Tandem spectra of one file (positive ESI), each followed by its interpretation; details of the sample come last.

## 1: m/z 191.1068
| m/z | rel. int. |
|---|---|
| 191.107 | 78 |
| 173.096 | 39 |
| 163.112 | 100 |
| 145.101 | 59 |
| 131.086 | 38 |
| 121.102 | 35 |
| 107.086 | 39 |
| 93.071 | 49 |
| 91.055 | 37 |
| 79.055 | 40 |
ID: Fragments: 163.112 C11H15O+, 145.101 C11H13+. The ion is C12H15O2+. Estimated probability 1.00. Energy setting: 27.5.

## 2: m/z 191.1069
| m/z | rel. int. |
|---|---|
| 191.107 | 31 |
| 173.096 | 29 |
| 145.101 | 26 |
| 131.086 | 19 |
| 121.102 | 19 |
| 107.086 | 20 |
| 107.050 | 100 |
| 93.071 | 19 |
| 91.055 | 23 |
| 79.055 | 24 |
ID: The ion is C12H15O2+. Estimated probability 1.00. Energy setting: 27.5.

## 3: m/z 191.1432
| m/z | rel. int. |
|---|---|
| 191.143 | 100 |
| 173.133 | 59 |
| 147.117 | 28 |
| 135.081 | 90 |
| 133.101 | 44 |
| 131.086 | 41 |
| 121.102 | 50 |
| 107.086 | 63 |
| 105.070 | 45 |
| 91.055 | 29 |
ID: Fragment formulas: 173.133 C13H17+, 135.081 C9H11O+, 133.101 C10H13+, 121.102 C9H13+, 107.086 C8H11+, 105.070 C8H9+. The ion is C13H19O+. Estimated probability 1.00. Energy setting: 27.5.

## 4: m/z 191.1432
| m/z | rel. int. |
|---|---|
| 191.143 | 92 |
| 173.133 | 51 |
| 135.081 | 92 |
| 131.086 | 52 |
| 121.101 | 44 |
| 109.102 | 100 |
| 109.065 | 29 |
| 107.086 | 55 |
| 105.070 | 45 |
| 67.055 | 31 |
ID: The ion is C13H19O+. Estimated probability 1.00. Energy setting: 27.5.
Possible structures for C13H18O [M+H]+ (probability): 0.23 4-(2,6,6-trimethylcyclohex-2-en-1-ylidene)but-3-en-2-one, CC(=O)C=C=C1C(C)=CCCC1(C)C; 0.08 4-(6,6-dimethyl-2-bicyclo[3.1.1]hept-2-enyl)but-3-en-2-one, CC(=O)C=CC1=CCC2CC1C2(C)C; 0.69 something else

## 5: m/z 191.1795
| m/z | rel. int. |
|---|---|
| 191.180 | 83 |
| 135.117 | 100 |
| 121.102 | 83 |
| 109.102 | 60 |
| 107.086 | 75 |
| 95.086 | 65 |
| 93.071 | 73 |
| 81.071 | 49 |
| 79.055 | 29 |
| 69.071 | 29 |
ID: Main product ions: 135.117 C10H15+, 121.102 C9H13+. The ion is C14H23+. Estimated probability 1.00. Energy setting: 27.5.

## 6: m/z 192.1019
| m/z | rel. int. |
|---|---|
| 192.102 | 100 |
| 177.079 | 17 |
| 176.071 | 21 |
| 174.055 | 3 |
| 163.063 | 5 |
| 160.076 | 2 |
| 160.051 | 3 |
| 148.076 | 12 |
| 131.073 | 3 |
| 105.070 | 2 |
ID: The ion is C11H14NO2+. Estimated probability 1.00. Energy setting: 27.5.

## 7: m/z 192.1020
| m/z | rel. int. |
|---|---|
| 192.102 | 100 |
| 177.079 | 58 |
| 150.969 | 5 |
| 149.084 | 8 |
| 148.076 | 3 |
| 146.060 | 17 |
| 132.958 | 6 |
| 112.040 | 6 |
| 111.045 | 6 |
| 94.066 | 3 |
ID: The ion is C11H14NO2+. Estimated probability 0.98. Energy setting: 27.5.

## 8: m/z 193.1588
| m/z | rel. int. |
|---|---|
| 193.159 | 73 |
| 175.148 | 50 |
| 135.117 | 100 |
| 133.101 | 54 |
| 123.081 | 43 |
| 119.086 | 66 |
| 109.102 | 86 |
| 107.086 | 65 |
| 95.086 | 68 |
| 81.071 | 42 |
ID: Fragment formulas: 135.117 C10H15+, 109.102 C8H13+, 95.086 C7H11+. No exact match. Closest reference: 12-Hydroxy lauric acid, O=C(O)CCCCCCCCCCCO ([M+H-2H2O]+ 181.1587), shifted by +12.0000 (+C). Ion formula C13H21O+. The formula is firmer than the structure. Energy setting: 27.5.

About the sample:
Source given for the study: Lycium chinense
Mass spectrometer: Q Exactive
Project: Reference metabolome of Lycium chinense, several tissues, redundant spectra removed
